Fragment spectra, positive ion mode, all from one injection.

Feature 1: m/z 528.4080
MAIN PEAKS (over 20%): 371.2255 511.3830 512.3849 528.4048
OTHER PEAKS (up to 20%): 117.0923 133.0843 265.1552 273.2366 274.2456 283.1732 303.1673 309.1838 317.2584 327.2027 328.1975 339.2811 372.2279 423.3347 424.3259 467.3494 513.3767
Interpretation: Ion C26H58NO9+, likely [M+NH4]+ of C26H54O9; structure open. RT 23.4 min.
Candidates for C26H54O9 [M+NH4]+, with the chance of each: CCCCCCCCCCOCCOCCOCCOCCOCCOCCOCCOCCO: 0.48 | CC(C)CCCCCCCOCCOCCOCCOCCOCCOCCOCCOCCO: 0.05 | CCCCCC(CCC)COCCOCCOCCOCCOCCOCCOCCOCCO: 0.04 | something else: 0.43
Peak formulas, by exact mass: 133.0843: C6H13O3+ | 327.2027: C14H31O8+ | 371.2255: C16H35O9+ | 511.3830: C26H55O9+ loss of NH3 | 528.4048: C26H58NO9+ (precursor)

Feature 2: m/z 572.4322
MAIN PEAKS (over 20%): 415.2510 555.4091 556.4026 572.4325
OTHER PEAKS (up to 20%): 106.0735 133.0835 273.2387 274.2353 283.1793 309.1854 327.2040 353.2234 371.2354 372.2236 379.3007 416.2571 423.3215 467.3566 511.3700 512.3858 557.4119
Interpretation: Composition C28H62NO10+; not identified further. Class: Organooxygen compounds. RT 23.4 min.
Peak formulas, by exact mass: 133.0835: C6H13O3+ | 273.2387: C16H33O3+ | 415.2510: C18H39O10+ | 467.3566: C24H51O8+ | 555.4091: C28H59O10+ loss of NH3 | 556.4026: C27H58NO10+ loss of CH4 | 572.4325: C28H62NO10+ (precursor)

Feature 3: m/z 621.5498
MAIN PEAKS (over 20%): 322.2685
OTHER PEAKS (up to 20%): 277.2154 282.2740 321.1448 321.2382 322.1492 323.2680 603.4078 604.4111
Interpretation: Composition C36H74N2NaO4+; not identified further. This ion alone may not settle the call. RT 24.4 min.
Peak formulas, by exact mass: 322.2685: C18H37NNaO2+

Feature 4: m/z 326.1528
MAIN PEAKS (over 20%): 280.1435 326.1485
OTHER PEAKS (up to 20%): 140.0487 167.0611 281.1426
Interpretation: Ion C18H20N3O3+, likely [M+H]+ of C18H19N3O3; structure open. RT 20.0 min.
Candidates for C18H19N3O3 [M+H]+, with the chance of each: CC(C)CC(NC(=O)c1cc2c(cn1)[nH]c1ccccc12)C(=O)O: 0.09 | CCC(C)C(NC(=O)c1cc2c(cn1)[nH]c1ccccc12)C(=O)O: 0.05 | something else: 0.86
Peak formulas, by exact mass: 140.0487: C10H6N+ | 167.0611: C11H7N2+ | 280.1435: C17H18N3O+ loss of CH2O2 | 326.1485: C18H20N3O3+ (precursor)

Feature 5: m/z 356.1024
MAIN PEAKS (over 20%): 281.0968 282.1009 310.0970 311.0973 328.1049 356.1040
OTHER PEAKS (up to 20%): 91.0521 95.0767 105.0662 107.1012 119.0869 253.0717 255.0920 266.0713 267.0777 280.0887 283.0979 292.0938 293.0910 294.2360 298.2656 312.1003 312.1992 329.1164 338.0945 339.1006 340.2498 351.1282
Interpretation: Ion C21H14N3O3+, likely [M+H]+ of C21H13N3O3; structure open. RT 19.0 min.
Candidates for C21H13N3O3 [M+H]+, with the chance of each: O=C(O)c1cc2c([nH]c3ccccc32)c(=O)c(-c2c[nH]c3ccccc23)n1: 0.33 | Pityriacitrin B, O=C(O)c1cc2c([nH]c3ccccc32)c(C(=O)c2c[nH]c3ccccc23)n1: 0.04 | something else: 0.63
Peak formulas, by exact mass: 91.0521: C7H7+ | 255.0920: C18H11N2+ | 280.0887: C19H10N3+ loss of C2H4O3 | 282.1009: C19H12N3+ loss of C2H2O3 | 310.0970: C20H12N3O+ loss of CH2O2 | 328.1049: C20H14N3O2+ loss of CO | 338.0945: C21H12N3O2+ loss of H2O | 356.1040: C21H14N3O3+ (precursor)

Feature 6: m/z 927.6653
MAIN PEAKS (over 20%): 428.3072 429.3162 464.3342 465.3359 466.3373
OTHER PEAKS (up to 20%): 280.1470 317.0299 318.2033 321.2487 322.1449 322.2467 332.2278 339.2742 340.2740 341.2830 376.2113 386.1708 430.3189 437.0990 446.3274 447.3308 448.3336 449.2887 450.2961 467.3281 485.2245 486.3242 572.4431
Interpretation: Composition C54H91N2O10+; not identified further. RT 18.1 min.

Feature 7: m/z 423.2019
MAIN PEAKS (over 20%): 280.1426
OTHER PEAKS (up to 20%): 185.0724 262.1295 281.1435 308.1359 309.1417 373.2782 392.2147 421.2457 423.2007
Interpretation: Ion C23H27N4O4+, likely [M+H]+ of C23H26N4O4; structure open. Class: Carboxylic acids and derivatives. RT 18.9 min.
Candidates for C23H26N4O4 [M+H]+, with the chance of each: CCC(C)C(NC(=O)c1cc2c(cn1)[nH]c1ccccc12)C(=O)N1CCCC1C(=O)O: 0.18 | CC(C)CC(NC(=O)c1cc2c(cn1)[nH]c1ccccc12)C(=O)N1CCCC1C(=O)O: 0.15 | something else: 0.67
Peak formulas, by exact mass: 280.1426: C17H18N3O+ | 308.1359: C18H18N3O2+ | 423.2007: C23H27N4O4+ (precursor)

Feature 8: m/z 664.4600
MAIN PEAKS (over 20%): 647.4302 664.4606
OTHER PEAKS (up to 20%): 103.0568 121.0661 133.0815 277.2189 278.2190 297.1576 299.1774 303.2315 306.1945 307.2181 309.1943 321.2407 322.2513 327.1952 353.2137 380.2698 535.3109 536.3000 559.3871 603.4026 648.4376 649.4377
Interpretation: Ion C34H66NO11+, likely [M+NH4]+ of C34H62O11; structure open. RT 23.6 min.
Candidates for C34H62O11 [M+NH4]+, with the chance of each: Oxtoxynol-10, CC(C)(C)CC(C)(C)c1ccc(OCCOCCOCCOCCOCCOCCOCCOCCOCCOCCO)cc1: 0.48 | CCCCCC(C)(C)c1ccc(OCCOCCOCCOCCOCCOCCOCCOCCOCCOCCO)cc1: 0.07 | CCCCCCCCc1ccc(OCCOCCOCCOCCOCCOCCOCCOCCOCCOCCO)cc1: 0.04 | CCCCCCCCc1ccccc1OCCOCCOCCOCCOCCOCCOCCOCCOCCOCCO: 0.04 | something else: 0.37
Peak formulas, by exact mass: 121.0661: C8H9O+ | 321.2407: C20H33O3+ | 535.3109: C26H47O11+ | 536.3000: C25H46NO11+ | 647.4302: C34H63O11+ loss of NH3 | 664.4606: C34H66NO11+ (precursor)

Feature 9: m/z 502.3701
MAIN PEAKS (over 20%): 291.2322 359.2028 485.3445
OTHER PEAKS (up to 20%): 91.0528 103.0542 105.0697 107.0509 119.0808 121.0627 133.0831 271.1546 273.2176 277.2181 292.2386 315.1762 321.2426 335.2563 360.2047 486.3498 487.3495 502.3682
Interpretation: Ion C27H52NO7+, likely [M+NH4]+ of C27H48O7; structure open. RT 25.5 min.
Candidates for C27H48O7 [M+NH4]+, with the chance of each: CCCCCCC(C)(C)c1ccc(OCCOCCOCCOCCOCCOCCO)cc1: 0.16 | CCCCCCCCCc1ccc(OCCOCCOCCOCCOCCOCCO)cc1: 0.04 | something else: 0.80
Peak formulas, by exact mass: 121.0627: C8H9O+ | 271.1546: C14H23O5+ | 315.1762: C16H27O6+ | 359.2028: C18H31O7+ | 485.3445: C27H49O7+ loss of NH3 | 502.3682: C27H52NO7+ (precursor)

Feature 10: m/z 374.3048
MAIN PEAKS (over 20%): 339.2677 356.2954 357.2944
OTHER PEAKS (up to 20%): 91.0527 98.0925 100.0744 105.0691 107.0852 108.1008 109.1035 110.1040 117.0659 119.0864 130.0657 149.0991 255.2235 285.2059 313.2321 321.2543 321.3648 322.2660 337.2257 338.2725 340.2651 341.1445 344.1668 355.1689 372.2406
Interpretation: Composition C24H40NO2+; not identified further. RT 17.7 min.
Peak formulas, by exact mass: 105.0691: C8H9+ | 107.0852: C8H11+ | 119.0864: C9H11+ | 321.2543: C24H33+ loss of 2 H2O + NH3 | 339.2677: C24H35O+ loss of H2O + NH3 | 340.2651: C23H34NO+ loss of CH6O | 356.2954: C24H38NO+ loss of H2O

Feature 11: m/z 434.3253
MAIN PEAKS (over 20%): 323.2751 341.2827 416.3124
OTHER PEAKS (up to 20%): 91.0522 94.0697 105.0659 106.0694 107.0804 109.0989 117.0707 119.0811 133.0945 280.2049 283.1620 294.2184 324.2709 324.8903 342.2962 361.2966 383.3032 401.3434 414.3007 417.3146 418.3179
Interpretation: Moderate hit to Glycolithocholic acid, CC(CCC(=O)NCC(=O)O)C1CCC2C3CCC4CC(O)CCC4(C)C3CCC12C; C26H43NO4 as [M+H]+. The formula is firmer than the structure. Belongs to Lipids and lipid-like molecules > Steroids and steroid derivatives. RT 20.7 min.
Peak formulas, by exact mass: 323.2751: C24H35+ | 324.2709: C23H34N+ | 341.2827: C24H37O+ loss of C2H7NO3 | 416.3124: C26H42NO3+ loss of H2O

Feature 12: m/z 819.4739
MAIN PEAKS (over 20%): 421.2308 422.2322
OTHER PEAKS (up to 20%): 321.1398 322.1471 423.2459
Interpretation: Composition C36H78NaO14P2+; not identified further. RT 24.3 min.

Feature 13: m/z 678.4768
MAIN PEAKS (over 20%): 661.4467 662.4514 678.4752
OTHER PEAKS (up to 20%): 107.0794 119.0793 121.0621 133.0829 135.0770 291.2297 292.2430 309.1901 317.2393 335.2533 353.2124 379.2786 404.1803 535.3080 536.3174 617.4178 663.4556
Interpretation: Composition C35H68NO11+; not identified further. RT 25.3 min.
Peak formulas, by exact mass: 291.2297: C19H31O2+ | 309.1901: C14H29O7+ | 335.2533: C21H35O3+ | 535.3080: C26H47O11+ | 661.4467: C35H65O11+ loss of NH3 | 678.4752: C35H68NO11+ (precursor)

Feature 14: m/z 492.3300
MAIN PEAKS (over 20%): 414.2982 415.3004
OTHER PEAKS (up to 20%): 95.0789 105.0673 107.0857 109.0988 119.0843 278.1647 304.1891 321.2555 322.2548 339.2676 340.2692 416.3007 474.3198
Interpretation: Ion C28H46NO6+, likely [M+H]+ of C28H45NO6; structure open. Class: Steroids and steroid derivatives. RT 20.7 min.
Candidates for C28H45NO6 [M+H]+, with the chance of each: CC(=O)OC1CCC2(C)C(CCC3C2CC(O)C2(C)C(C(C)CCC(=O)NCC(=O)O)CCC32)C1 (in silico): 0.09 | CC(=O)OC1CCC2(C)C(C1)CC(O)C1C2CCC2(C)C(C(C)CCC(=O)NCC(=O)O)CCC12 (in silico): 0.03 | something else: 0.88
Peak formulas, by exact mass: 339.2676: C24H35O+ | 414.2982: C26H40NO3+ loss of C2H6O3

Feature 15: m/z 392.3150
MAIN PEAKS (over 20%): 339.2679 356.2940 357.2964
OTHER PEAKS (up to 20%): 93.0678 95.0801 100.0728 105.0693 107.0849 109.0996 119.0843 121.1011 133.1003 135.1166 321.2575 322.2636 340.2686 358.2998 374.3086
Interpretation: Ion C24H42NO3+, likely [M+H]+ of C24H41NO3; structure open. Class: Steroids and steroid derivatives. RT 17.7 min.
Candidates for C24H41NO3 [M+H]+, with the chance of each: CC(CCC(N)=O)C1CCC2C3CCC4CC(O)CCC4(C)C3CC(O)C12C: 0.24 | CC(CCC(N)=O)C1CCC2C3C(O)CC4CC(O)CCC4(C)C3CCC12C: 0.11 | CC(CCC(N)=O)C1CCC2C3CC(O)C4CC(O)CCC4(C)C3CCC12C (in silico): 0.04 | something else: 0.61
Peak formulas, by exact mass: 105.0693: C8H9+ | 107.0849: C8H11+ | 109.0996: C8H13+ | 119.0843: C9H11+ | 321.2575: C24H33+ loss of H9NO3 | 339.2679: C24H35O+ loss of 2 H2O + NH3 | 356.2940: C24H38NO+ loss of 2 H2O

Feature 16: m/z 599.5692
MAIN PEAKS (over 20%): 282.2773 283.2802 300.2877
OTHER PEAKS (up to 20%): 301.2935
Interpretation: Composition C36H75N2O4+; not identified further. RT 24.4 min.
Peak formulas, by exact mass: 282.2773: C18H36NO+ | 300.2877: C18H38NO2+

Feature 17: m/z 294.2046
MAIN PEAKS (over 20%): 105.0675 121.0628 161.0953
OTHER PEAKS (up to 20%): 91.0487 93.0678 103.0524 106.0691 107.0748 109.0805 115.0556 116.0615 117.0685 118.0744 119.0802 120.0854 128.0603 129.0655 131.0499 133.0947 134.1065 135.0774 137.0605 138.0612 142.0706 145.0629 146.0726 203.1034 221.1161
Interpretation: Composition C17H28NO3+; not identified further. RT 23.5 min.
Peak formulas, by exact mass: 93.0678: C7H9+ | 103.0524: C8H7+ | 105.0675: C8H9+ | 117.0685: C9H9+ | 121.0628: C8H9O+ | 131.0499: C9H7O+ | 137.0605: C8H9O2+ | 145.0629: C10H9O+ | 161.0953: C11H13O+ | 221.1161: C13H17O3+ loss of C4H11N

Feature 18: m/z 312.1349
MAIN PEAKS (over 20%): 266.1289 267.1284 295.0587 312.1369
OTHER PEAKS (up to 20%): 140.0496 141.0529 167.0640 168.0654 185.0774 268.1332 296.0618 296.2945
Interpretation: Ion C17H18N3O3+, likely [M+H]+ of C17H17N3O3; structure open. RT 18.4 min.
Candidates for C17H17N3O3 [M+H]+, with the chance of each: CC(C)C(NC(=O)c1cc2c(cn1)[nH]c1ccccc12)C(=O)O: 0.46 | something else: 0.54
Peak formulas, by exact mass: 140.0496: C10H6N+ | 266.1289: C16H16N3O+ loss of CH2O2

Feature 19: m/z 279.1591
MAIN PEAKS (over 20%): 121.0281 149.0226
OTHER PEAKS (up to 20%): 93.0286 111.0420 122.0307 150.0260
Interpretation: Putatively Dibutyl phthalate (C16H22O4, [M+H]+): CCCCOC(=O)c1ccccc1C(=O)OCCCC The spectrum does not separate it from Diisobutyl phthalate (CC(C)COC(=O)c1ccccc1C(=O)OCC(C)C). (Benzene and substituted derivatives). RT 24.9 min.
Peak formulas, by exact mass: 111.0420: C6H7O2+ | 121.0281: C7H5O2+ | 149.0226: C8H5O3+

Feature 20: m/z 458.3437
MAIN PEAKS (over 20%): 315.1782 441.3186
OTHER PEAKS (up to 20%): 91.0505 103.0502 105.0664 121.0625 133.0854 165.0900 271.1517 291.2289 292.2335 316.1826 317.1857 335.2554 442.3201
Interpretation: Ion C25H48NO6+, likely [M+NH4]+ of C25H44O6; structure open. RT 26.0 min.
Candidates for C25H44O6 [M+NH4]+, with the chance of each: CCCCCCC(C)(C)c1ccc(OCCOCCOCCOCCOCCO)cc1: 0.26 | CCCCCCCCCc1ccc(OCCOCCOCCOCCOCCO)cc1: 0.11 | CCCCCC(C)(CC)c1ccc(OCCOCCOCCOCCOCCO)cc1: 0.04 | something else: 0.59
Peak formulas, by exact mass: 121.0625: C8H9O+ | 315.1782: C16H27O6+ | 441.3186: C25H45O6+ loss of NH3

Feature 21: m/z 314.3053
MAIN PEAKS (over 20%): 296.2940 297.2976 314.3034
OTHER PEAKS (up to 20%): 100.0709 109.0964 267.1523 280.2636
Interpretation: Formula C19H39NO2 ([M+H]+), rings plus double bonds: 1. No structure assigned. RT 19.0 min.
Peak formulas, by exact mass: 296.2940: C19H38NO+ loss of H2O | 314.3034: C19H40NO2+ (precursor)

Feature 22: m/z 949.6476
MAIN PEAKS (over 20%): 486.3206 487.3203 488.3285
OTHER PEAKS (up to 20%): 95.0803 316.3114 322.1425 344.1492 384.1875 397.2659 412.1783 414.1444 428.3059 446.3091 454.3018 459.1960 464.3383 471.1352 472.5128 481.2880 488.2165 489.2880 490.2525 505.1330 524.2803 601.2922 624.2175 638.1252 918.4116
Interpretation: Composition C54H90N2NaO10+; not identified further. Class: Steroids and steroid derivatives. RT 18.1 min.
Peak formulas, by exact mass: 464.3383: C27H46NO5+

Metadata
Organism or sample type: Bacteria (unidentified marine isolate)
MS platform: micrOTOF-Q II
Preparation in this study: Cultures in A1 liquid medium extracted with ethyl acetate; reverse phase C18 LC-MS on micrOTOF-Q II, electrospray positive mode.
Medium: A1 liquid medium
Material: bacterial culture extract
Method: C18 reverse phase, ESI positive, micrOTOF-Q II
Insecticidal activity class: C
Extract: ethyl acetate
Study: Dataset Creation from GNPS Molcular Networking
